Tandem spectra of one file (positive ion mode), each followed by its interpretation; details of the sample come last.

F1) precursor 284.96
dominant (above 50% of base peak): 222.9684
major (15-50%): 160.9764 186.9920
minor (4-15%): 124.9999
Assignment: Tris(2-chloroethyl) phosphate, C6H12Cl3O4P, [M+H]+, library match (level 2). SMILES C(CCl)OP(=O)(OCCCl)OCCCl Isomers are not excluded. Class: Organic acids and derivatives / Organic phosphoric acids and derivatives. Retention 1.1 min.

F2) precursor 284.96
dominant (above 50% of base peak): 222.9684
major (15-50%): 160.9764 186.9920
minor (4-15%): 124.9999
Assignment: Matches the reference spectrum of Tris(2-chloroethyl) phosphate. Formula C6H12Cl3O4P, ion [M+H]+, structure O=P(OCCCl)(OCCCl)OCCCl. Compound class: Organic acids and derivatives > Organic phosphoric acids and derivatives. Retention 3.4 min.

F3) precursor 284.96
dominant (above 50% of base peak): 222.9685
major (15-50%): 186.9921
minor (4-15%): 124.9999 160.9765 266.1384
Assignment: C6H12Cl3O4P, seen as [M+H]+. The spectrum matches Tris(2-chloroethyl) phosphate, O=P(OCCCl)(OCCCl)OCCCl (MSI level 2). Belongs to Organic acids and derivatives / Organic phosphoric acids and derivatives. Retention 3.3 min.

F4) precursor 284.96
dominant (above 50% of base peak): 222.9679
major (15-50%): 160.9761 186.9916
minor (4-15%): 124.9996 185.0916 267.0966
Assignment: Putatively Tris(2-chloroethyl) phosphate (C6H12Cl3O4P, [M+H]+): O=P(OCCCl)(OCCCl)OCCCl. (Organic acids and derivatives > Organic phosphoric acids and derivatives). Retention 2.6 min.

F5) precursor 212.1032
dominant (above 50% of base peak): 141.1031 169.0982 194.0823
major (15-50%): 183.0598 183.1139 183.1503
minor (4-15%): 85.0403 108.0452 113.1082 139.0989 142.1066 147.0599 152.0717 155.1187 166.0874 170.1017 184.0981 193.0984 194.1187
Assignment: No annotation. Retention 1.2 min.

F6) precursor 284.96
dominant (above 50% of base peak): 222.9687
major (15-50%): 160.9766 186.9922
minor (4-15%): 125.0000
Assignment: Neutral formula C6H12Cl3O4P ([M+H]+); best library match Tris(2-chloroethyl) phosphate, SMILES O=P(OCCCl)(OCCCl)OCCCl. Belongs to Organic phosphoric acids and derivatives. Retention 4.1 min.

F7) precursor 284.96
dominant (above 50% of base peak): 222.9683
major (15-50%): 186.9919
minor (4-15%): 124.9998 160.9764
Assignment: Tris(2-chloroethyl) phosphate, C6H12Cl3O4P, [M+H]+, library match (level 2). SMILES O=P(OCCCl)(OCCCl)OCCCl. Class: Organic acids and derivatives / Organic phosphoric acids and derivatives. Retention 1.7 min.

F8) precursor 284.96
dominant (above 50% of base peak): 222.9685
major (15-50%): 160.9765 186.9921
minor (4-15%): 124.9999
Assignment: Level 2: Tris(2-chloroethyl) phosphate | C6H12Cl3O4P | [M+H]+ | C(CCl)OP(=O)(OCCCl)OCCCl A positional isomer or stereoisomer could give the same spectrum. Belongs to Organic phosphoric acids and derivatives. Retention 4.2 min.

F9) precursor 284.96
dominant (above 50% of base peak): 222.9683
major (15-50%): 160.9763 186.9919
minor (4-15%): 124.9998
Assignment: Putatively Tris(2-chloroethyl) phosphate (C6H12Cl3O4P, [M+H]+): O=P(OCCCl)(OCCCl)OCCCl. Belongs to Organic phosphoric acids and derivatives. Retention 2.4 min.

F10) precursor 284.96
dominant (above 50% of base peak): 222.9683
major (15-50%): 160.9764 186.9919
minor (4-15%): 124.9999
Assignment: [M+H]+ of Tris(2-chloroethyl) phosphate (C6H12Cl3O4P); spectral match. O=P(OCCCl)(OCCCl)OCCCl A positional isomer or stereoisomer could give the same spectrum. Class: Organic acids and derivatives / Organic phosphoric acids and derivatives. Retention 1.9 min.

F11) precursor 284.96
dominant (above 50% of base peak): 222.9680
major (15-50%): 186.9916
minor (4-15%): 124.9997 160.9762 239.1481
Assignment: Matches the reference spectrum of Tris(2-chloroethyl) phosphate. Formula C6H12Cl3O4P, ion [M+H]+, structure O=P(OCCCl)(OCCCl)OCCCl. Belongs to Organic acids and derivatives > Organic phosphoric acids and derivatives. Retention 2.7 min.

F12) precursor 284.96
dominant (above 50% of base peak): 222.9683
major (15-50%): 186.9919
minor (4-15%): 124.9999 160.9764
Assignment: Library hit: Tris(2-chloroethyl) phosphate; C6H12Cl3O4P; [M+H]+; O=P(OCCCl)(OCCCl)OCCCl. (Organic phosphoric acids and derivatives). Retention 2.5 min.

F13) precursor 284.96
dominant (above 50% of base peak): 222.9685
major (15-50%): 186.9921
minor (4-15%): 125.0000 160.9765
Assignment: [M+H]+, C6H12Cl3O4P, O=P(OCCCl)(OCCCl)OCCCl, Tris(2-chloroethyl) phosphate [level 2] Stereochemistry is not determined. Compound class: Organic acids and derivatives / Organic phosphoric acids and derivatives. Retention 1.8 min.

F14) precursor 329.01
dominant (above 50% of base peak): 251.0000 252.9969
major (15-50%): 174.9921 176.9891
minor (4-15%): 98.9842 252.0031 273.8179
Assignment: Unassigned. Retention 3.2 min.

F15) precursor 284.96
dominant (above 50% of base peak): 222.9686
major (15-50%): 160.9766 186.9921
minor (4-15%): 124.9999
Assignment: C6H12Cl3O4P, seen as [M+H]+. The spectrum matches Tris(2-chloroethyl) phosphate, O=P(OCCCl)(OCCCl)OCCCl (MSI level 2). No standard was run, so an isomer is possible. (Organic phosphoric acids and derivatives). Retention 0.8 min.

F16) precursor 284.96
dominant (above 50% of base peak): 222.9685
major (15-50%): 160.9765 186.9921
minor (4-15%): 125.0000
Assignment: [M+H]+, C6H12Cl3O4P, O=P(OCCCl)(OCCCl)OCCCl, Tris(2-chloroethyl) phosphate [level 2]. Class: Organic phosphoric acids and derivatives. Retention 0.2 min.

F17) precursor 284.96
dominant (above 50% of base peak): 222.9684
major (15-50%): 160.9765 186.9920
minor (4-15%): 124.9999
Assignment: [M+H]+, C6H12Cl3O4P, O(CCCl)P(=O)(OCCCl)OCCCl, Tris(2-chloroethyl) phosphate [level 2] A positional isomer or stereoisomer could give the same spectrum. Compound class: Organic acids and derivatives / Organic phosphoric acids and derivatives. Retention 0.9 min.

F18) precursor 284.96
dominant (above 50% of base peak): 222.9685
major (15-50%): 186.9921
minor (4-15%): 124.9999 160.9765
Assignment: Tris(2-chloroethyl) phosphate, C6H12Cl3O4P, [M+H]+, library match (level 2). SMILES O=P(OCCCl)(OCCCl)OCCCl. Class: Organic acids and derivatives > Organic phosphoric acids and derivatives. Retention 0.7 min.

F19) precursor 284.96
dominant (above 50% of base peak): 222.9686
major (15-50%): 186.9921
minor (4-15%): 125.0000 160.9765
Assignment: Tris(2-chloroethyl) phosphate, C6H12Cl3O4P, [M+H]+, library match (level 2). SMILES O=P(OCCCl)(OCCCl)OCCCl. Belongs to Organic acids and derivatives > Organic phosphoric acids and derivatives. Retention 1.0 min.

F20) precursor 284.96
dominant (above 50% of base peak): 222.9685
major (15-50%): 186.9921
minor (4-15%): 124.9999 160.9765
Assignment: C6H12Cl3O4P, seen as [M+H]+. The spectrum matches Tris(2-chloroethyl) phosphate, O=P(OCCCl)(OCCCl)OCCCl (MSI level 2). Stereochemistry is not determined. Class: Organic acids and derivatives / Organic phosphoric acids and derivatives. Retention 0.1 min.

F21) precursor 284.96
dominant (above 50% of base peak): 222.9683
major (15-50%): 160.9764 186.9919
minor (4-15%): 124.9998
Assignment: Neutral formula C6H12Cl3O4P ([M+H]+); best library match Tris(2-chloroethyl) phosphate, SMILES O=P(OCCCl)(OCCCl)OCCCl. (Organic acids and derivatives > Organic phosphoric acids and derivatives). Retention 3.5 min.

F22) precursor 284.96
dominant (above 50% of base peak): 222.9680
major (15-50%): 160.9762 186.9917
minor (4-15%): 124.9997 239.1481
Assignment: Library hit: Tris(2-chloroethyl) phosphate; C6H12Cl3O4P; [M+H]+; O=P(OCCCl)(OCCCl)OCCCl. Regioisomers cannot be ruled out by MS2. Class: Organic phosphoric acids and derivatives. Retention 2.7 min.

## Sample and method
Species named by the depositors: Bacteria
Instrument: LTQ Orbitrap
Material: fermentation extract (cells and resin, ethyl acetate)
Strain: isolate KP130
Medium: ISP-2 broth with sea salt
Method: LTQ Orbitrap positive mode
Study: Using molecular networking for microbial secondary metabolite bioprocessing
Tags: Actinomycetes, Bacillus
